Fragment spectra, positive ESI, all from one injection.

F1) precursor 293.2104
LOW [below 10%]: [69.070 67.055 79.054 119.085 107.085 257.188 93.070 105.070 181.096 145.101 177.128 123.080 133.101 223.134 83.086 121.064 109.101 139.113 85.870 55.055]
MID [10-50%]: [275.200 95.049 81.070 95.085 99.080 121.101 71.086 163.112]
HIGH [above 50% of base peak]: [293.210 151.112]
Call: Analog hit: FA 18:3;O | [M+H]+ | delta -2.0157 | -H2. Ion C18H29O3+, neutral C18H28O3. The scaffold is a hypothesis. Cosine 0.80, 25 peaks. RT 4.1 min.
Assigned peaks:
  293.210 C18H29O3+ precursor
  275.200 C18H27O2+ (H2O lost)
  177.128 C12H17O+
  163.112 C11H15O+
  151.112 C10H15O+
  145.101 C11H13+
  133.101 C10H13+
  123.080 C8H11O+
  121.101 C9H13+
  121.064 C8H9O+
  119.085 C9H11+
  109.101 C8H13+
  107.085 C8H11+
  105.070 C8H9+
  99.080 C6H11O+
  95.085 C7H11+
  95.049 C6H7O+
  93.070 C7H9+
  83.086 C6H11+
  81.070 C6H9+
  79.054 C6H7+
  71.086 C5H11+
  69.070 C5H9+
  67.055 C5H7+
  55.055 C4H7+

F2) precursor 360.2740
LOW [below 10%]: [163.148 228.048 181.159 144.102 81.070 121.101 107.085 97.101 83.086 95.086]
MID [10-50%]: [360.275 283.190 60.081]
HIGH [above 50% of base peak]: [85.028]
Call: Fragments are those of a acylcarnitine. Mass fits CAR 12:0;O, C19H37NO5, as [M+H]+. RT 4.1 min.
Assigned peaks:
  360.275 C19H38NO5+ precursor
  283.190 C16H27O4+ (C3H11NO lost)
  181.159 C12H21O+
  163.148 C12H19+
  85.028 C4H5O2+
  60.081 C3H10N+

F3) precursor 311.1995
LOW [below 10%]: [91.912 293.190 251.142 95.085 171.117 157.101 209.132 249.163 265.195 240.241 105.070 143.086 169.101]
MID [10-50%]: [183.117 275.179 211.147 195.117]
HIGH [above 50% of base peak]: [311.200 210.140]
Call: Ion formula probably C21H27O2+. RT 4.6 min.
Assigned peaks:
  311.200 C21H27O2+ precursor
  293.190 C21H25O+ (H2O lost)
  275.179 C21H23+ (2 H2O lost)
  265.195 C20H25+ (CH2O2 lost)
  251.142 C18H19O+ (C3H8O lost)
  249.163 C19H21+ (C2H6O2 lost)
  211.147 C16H19+
  210.140 C16H18+•
  209.132 C16H17+
  195.117 C15H15+
  183.117 C14H15+
  171.117 C13H15+
  157.101 C12H13+
  95.085 C7H11+

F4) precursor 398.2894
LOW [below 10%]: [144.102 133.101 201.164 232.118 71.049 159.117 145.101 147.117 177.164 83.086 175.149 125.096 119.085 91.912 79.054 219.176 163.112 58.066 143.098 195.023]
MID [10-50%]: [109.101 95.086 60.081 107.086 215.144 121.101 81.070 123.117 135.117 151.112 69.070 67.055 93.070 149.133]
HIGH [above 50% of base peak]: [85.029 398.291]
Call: [M+H]+ of CAR 15:2;O, C22H39NO5 (rule-based lipid annotation). The places of the oxygens and of any double bond are not determined. RT 4.3 min.
Assigned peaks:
  398.291 C22H40NO5+ precursor
  232.118 C10H18NO5+
  215.144 C15H19O+
  201.164 C15H21+
  177.164 C13H21+
  159.117 C12H15+
  151.112 C10H15O+
  149.133 C11H17+
  147.117 C11H15+
  145.101 C11H13+
  144.102 C7H14NO2+
  135.117 C10H15+
  133.101 C10H13+
  123.117 C9H15+
  121.101 C9H13+
  109.101 C8H13+
  107.086 C8H11+
  95.086 C7H11+
  93.070 C7H9+
  85.029 C4H5O2+
  83.086 C6H11+
  81.070 C6H9+
  71.049 C4H7O+
  69.070 C5H9+
  67.055 C5H7+
  60.081 C3H10N+

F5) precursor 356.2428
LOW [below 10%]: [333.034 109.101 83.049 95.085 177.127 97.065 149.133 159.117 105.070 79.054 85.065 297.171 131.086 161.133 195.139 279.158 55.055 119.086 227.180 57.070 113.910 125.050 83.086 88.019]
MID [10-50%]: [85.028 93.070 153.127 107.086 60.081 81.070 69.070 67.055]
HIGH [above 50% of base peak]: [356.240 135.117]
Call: CAR 12:2;O, C19H33NO5, [M+H]+; acylcarnitine by its class-specific fragments. RT 4.2 min.
Assigned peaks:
  356.240 C19H34NO5+ precursor
  279.158 C16H23O4+ (C3H11NO lost)
  227.180 C17H23+
  195.139 C12H19O2+
  177.127 C12H17O+
  161.133 C12H17+
  159.117 C12H15+
  153.127 C10H17O+
  149.133 C11H17+
  135.117 C10H15+
  131.086 C10H11+
  119.086 C9H11+
  109.101 C8H13+
  107.086 C8H11+
  105.070 C8H9+
  97.065 C6H9O+
  95.085 C7H11+
  93.070 C7H9+
  85.065 C5H9O+
  85.028 C4H5O2+
  83.086 C6H11+
  83.049 C5H7O+
  81.070 C6H9+
  79.054 C6H7+
  69.070 C5H9+
  67.055 C5H7+
  60.081 C3H10N+
  57.070 C4H9+
  55.055 C4H7+

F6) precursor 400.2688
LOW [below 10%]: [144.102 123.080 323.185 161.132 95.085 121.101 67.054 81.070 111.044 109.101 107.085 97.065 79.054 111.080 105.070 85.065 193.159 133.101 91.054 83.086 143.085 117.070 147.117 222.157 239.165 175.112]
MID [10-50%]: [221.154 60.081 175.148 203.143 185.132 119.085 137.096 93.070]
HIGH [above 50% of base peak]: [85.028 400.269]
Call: Fragments are those of a acylcarnitine. Mass fits CAR 14:2;O2, C21H37NO6, as [M+H]+. The places of the oxygens and of any double bond are not determined. RT 4.2 min.
Assigned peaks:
  400.269 C21H38NO6+ precursor
  323.185 C18H27O5+ (C3H11NO lost)
  221.154 C14H21O2+
  203.143 C14H19O+
  185.132 C14H17+
  175.148 C13H19+
  161.132 C12H17+
  144.102 C7H14NO2+
  137.096 C9H13O+
  123.080 C8H11O+
  121.101 C9H13+
  119.085 C9H11+
  111.044 C6H7O2+
  109.101 C8H13+
  107.085 C8H11+
  97.065 C6H9O+
  95.085 C7H11+
  93.070 C7H9+
  85.028 C4H5O2+
  81.070 C6H9+
  67.054 C5H7+
  60.081 C3H10N+

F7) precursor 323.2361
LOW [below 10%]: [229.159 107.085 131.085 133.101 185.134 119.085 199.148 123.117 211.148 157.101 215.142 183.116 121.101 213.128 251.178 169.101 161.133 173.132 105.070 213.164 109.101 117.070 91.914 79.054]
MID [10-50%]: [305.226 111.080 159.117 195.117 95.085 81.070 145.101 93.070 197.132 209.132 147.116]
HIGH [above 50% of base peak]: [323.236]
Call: Ion formula C23H31O+; adduct and structure open. RT 4.4 min.
Assigned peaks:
  323.236 C23H31O+ precursor
  305.226 C23H29+ (H2O lost)
  251.178 C19H23+ (C4H8O lost)
  229.159 C16H21O+ (C7H10 lost)
  215.142 C15H19O+
  213.164 C16H21+
  213.128 C15H17O+
  211.148 C16H19+
  209.132 C16H17+
  199.148 C15H19+
  197.132 C15H17+
  195.117 C15H15+
  183.116 C14H15+
  173.132 C13H17+
  169.101 C13H13+
  161.133 C12H17+
  159.117 C12H15+
  157.101 C12H13+
  147.116 C11H15+
  145.101 C11H13+
  133.101 C10H13+
  131.085 C10H11+
  123.117 C9H15+
  121.101 C9H13+
  119.085 C9H11+
  117.070 C9H9+
  111.080 C7H11O+
  109.101 C8H13+
  107.085 C8H11+
  105.070 C8H9+
  95.085 C7H11+
  93.070 C7H9+
  81.070 C6H9+
  79.054 C6H7+

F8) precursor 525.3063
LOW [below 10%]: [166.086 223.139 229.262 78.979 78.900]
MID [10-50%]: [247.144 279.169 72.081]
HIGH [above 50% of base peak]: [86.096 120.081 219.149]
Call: Ion formula C29H41N4O5+; adduct and structure open. RT 3.9 min.
Assigned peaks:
  279.169 C15H23N2O3+
  247.144 C14H19N2O2+
  223.139 C7H19N4O4+
  219.149 C13H19N2O+
  166.086 C9H12NO2+
  120.081 C8H10N+
  86.096 C5H12N+
  72.081 C4H10N+

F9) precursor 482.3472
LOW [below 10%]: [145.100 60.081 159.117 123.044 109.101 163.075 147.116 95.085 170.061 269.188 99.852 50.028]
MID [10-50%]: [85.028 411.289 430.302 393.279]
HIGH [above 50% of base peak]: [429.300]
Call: Fragments are those of a acylcarnitine. Mass fits CAR 20:3;O2, C27H47NO6, as [M+H]+. RT 4.3 min.
Assigned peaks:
  429.300 C27H41O4+ (2 H2O + NH3 lost)
  411.289 C27H39O3+ (H9NO3 lost)
  393.279 C27H37O2+ (H11NO4 lost)
  163.075 C10H11O2+
  159.117 C12H15+
  147.116 C11H15+
  145.100 C11H13+
  123.044 C7H7O2+
  109.101 C8H13+
  95.085 C7H11+
  85.028 C4H5O2+
  60.081 C3H10N+

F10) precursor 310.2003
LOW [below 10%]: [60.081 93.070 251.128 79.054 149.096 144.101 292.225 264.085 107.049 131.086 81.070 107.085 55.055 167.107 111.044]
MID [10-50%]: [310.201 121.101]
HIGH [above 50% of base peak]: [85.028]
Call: CAR 10:3, C17H27NO4, [M+H]+; acylcarnitine by its class-specific fragments. The chain is known only by its carbons and double bonds. RT 3.9 min.
Assigned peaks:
  310.201 C17H28NO4+ precursor
  251.128 C14H19O4+ (C3H9N lost)
  149.096 C10H13O+
  121.101 C9H13+
  93.070 C7H9+
  85.028 C4H5O2+
  79.054 C6H7+
  60.081 C3H10N+

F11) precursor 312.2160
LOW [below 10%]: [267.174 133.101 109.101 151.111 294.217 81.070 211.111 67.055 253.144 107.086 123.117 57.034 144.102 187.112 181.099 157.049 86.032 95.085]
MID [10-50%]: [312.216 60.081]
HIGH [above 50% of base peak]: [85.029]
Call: Lipid: CAR 10:2 (C17H29NO4, [M+H]+). RT 4.0 min.
Assigned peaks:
  312.216 C17H30NO4+ precursor
  151.111 C10H15O+
  133.101 C10H13+
  109.101 C8H13+
  85.029 C4H5O2+
  81.070 C6H9+
  60.081 C3H10N+

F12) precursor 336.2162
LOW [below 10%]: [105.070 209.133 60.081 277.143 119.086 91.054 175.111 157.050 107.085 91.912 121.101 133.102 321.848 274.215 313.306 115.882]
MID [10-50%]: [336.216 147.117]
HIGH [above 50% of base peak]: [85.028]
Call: Ion formula C19H30NO4+; adduct and structure open. Class: Fatty Acyls. RT 4.0 min.
Assigned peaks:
  336.216 C19H30NO4+ precursor
  277.143 C16H21O4+ (C3H9N lost)
  209.133 C16H17+
  147.117 C11H15+
  119.086 C9H11+
  105.070 C8H9+
  85.028 C4H5O2+
  60.081 C3H10N+

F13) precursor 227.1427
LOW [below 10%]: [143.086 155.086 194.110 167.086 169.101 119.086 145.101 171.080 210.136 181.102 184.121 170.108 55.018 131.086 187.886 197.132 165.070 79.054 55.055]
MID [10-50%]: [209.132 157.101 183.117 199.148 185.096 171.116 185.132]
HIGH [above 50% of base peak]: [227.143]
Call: Level 3: related to the [M+H-H2O]+ ion of Dehydrocostus lactone, C=C1C(=O)OC2C1CCC(=C)C1CCC(=C)C12, with +CH2 (+14.0157 Da). That gives C16H19O+. Most simply one more CH2 (methylated form or homolog), position undetermined. The link is tentative. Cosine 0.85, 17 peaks. RT 4.6 min.
Assigned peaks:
  227.143 C16H19O+ precursor
  209.132 C16H17+ (H2O lost)
  199.148 C15H19+ (CO lost)
  197.132 C15H17+ (CH2O lost)
  194.110 C15H14+•
  185.132 C14H17+ (C2H2O lost)
  185.096 C13H13O+ (C3H6 lost)
  183.117 C14H15+ (C2H4O lost)
  181.102 C14H13+ (C2H6O lost)
  171.116 C13H15+ (C3H4O lost)
  171.080 C12H11O+ (C4H8 lost)
  169.101 C13H13+ (C3H6O lost)
  167.086 C13H11+ (C3H8O lost)
  165.070 C13H9+ (C3H10O lost)
  157.101 C12H13+ (C4H6O lost)
  155.086 C12H11+ (C4H8O lost)
  145.101 C11H13+ (C5H6O lost)
  143.086 C11H11+ (C5H8O lost)
  131.086 C10H11+ (C6H8O lost)
  119.086 C9H11+
  55.055 C4H7+
  55.018 C3H3O+

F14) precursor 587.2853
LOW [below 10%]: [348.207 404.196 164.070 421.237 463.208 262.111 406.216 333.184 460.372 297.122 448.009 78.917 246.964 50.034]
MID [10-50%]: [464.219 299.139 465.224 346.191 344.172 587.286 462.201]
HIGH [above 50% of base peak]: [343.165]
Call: Ion C33H39N4O6+, likely [M+H]+ of C33H38N4O6; structure open. RT 4.3 min.
Assigned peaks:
  587.286 C33H39N4O6+ precursor
  465.224 C26H31N3O5+•
  462.201 C26H28N3O5+
  406.216 C29H28NO+
  404.196 C24H26N3O3+
  348.207 C22H26N3O+
  346.191 C22H24N3O+
  344.172 C19H24N2O4+•
  343.165 C19H23N2O4+
  333.184 C23H25O2+
  299.139 C17H19N2O3+
  297.122 C17H17N2O3+
  164.070 C9H10NO2+
Chance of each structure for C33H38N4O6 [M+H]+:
  0.15 C=CC1=C(C)C(Cc2[nH]c(C=C3N=C(CC4NC(=O)C(C)=C4C=C)C(C)=C3CCC(=O)O)c(CCC(=O)O)c2C)NC1=O (in silico)
  0.85 other

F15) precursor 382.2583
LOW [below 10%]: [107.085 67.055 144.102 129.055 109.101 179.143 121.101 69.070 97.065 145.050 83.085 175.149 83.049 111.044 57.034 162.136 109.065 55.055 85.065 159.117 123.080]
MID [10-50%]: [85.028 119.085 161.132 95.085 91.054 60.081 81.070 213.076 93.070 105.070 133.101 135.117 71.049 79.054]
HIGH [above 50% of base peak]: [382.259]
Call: acylcarnitine; CAR 14:3;O; C21H35NO5; [M+H]+. Only the carbons, unsaturation and extra oxygens of the chain are known. RT 4.5 min.
Assigned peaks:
  382.259 C21H36NO5+ precursor
  213.076 C10H13O5+
  179.143 C12H19O+
  161.132 C12H17+
  144.102 C7H14NO2+
  135.117 C10H15+
  133.101 C10H13+
  129.055 C6H9O3+
  121.101 C9H13+
  119.085 C9H11+
  109.101 C8H13+
  107.085 C8H11+
  105.070 C8H9+
  97.065 C6H9O+
  95.085 C7H11+
  93.070 C7H9+
  91.054 C7H7+
  85.028 C4H5O2+
  81.070 C6H9+
  79.054 C6H7+
  71.049 C4H7O+
  69.070 C5H9+
  67.055 C5H7+
  60.081 C3H10N+

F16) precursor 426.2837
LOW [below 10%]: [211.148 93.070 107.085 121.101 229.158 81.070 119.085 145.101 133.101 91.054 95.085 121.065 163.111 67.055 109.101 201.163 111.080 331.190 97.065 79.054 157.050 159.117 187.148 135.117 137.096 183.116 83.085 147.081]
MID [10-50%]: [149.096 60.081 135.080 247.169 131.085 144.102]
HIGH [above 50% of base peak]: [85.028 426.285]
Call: [M+H]+ of CAR 16:3;O2, C23H39NO6 (rule-based lipid annotation). The places of the oxygens and of any double bond are not determined. RT 4.5 min.
Assigned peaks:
  426.285 C23H40NO6+ precursor
  247.169 C16H23O2+
  229.158 C16H21O+
  211.148 C16H19+
  149.096 C10H13O+
  145.101 C11H13+
  144.102 C7H14NO2+
  135.080 C9H11O+
  133.101 C10H13+
  131.085 C10H11+
  121.101 C9H13+
  119.085 C9H11+
  107.085 C8H11+
  95.085 C7H11+
  93.070 C7H9+
  91.054 C7H7+
  85.028 C4H5O2+
  81.070 C6H9+
  60.081 C3H10N+

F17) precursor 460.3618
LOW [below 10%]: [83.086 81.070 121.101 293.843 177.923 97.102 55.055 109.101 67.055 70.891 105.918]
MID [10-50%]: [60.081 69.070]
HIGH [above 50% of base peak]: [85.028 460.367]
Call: [M+H]+ of CAR 18:0;O2, C25H49NO6 (rule-based lipid annotation). RT 4.4 min.
Assigned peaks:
  460.367 C25H50NO6+ precursor
  85.028 C4H5O2+
  83.086 C6H11+
  81.070 C6H9+
  69.070 C5H9+
  60.081 C3H10N+

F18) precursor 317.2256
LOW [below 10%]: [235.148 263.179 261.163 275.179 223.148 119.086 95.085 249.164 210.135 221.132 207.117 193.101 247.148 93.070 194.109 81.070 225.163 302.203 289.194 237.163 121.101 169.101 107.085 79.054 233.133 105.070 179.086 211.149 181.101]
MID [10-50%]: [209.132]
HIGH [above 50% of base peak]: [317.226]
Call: Ion formula probably C24H29+. RT 4.6 min.
Assigned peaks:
  317.226 C24H29+ precursor
  275.179 C21H23+ (C3H6 lost)
  263.179 C20H23+ (C4H6 lost)
  261.163 C20H21+ (C4H8 lost)
  249.164 C19H21+ (C5H8 lost)
  247.148 C19H19+ (C5H10 lost)
  235.148 C18H19+ (C6H10 lost)
  225.163 C17H21+ (C7H8 lost)
  223.148 C17H19+ (C7H10 lost)
  221.132 C17H17+ (C7H12 lost)
  209.132 C16H17+
  207.117 C16H15+
  193.101 C15H13+
  119.086 C9H11+
  95.085 C7H11+
  93.070 C7H9+
  81.070 C6H9+

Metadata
Organism: Mus musculus
Mass spectrometer: Q Exactive
Study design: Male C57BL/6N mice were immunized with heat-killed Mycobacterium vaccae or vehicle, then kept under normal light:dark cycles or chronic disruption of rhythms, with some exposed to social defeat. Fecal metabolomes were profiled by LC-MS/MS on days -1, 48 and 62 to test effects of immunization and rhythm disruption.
Latitude and longitude as deposited: 40.10 N, 107.25 W
Time: day 48
Material: feces
Social defeat: SHC
Treatment: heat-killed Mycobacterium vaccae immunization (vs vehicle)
Strain: C57BL/6N
Method: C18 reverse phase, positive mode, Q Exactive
Setting: normal light:dark cycle
Data set: ONR Primary - Stool
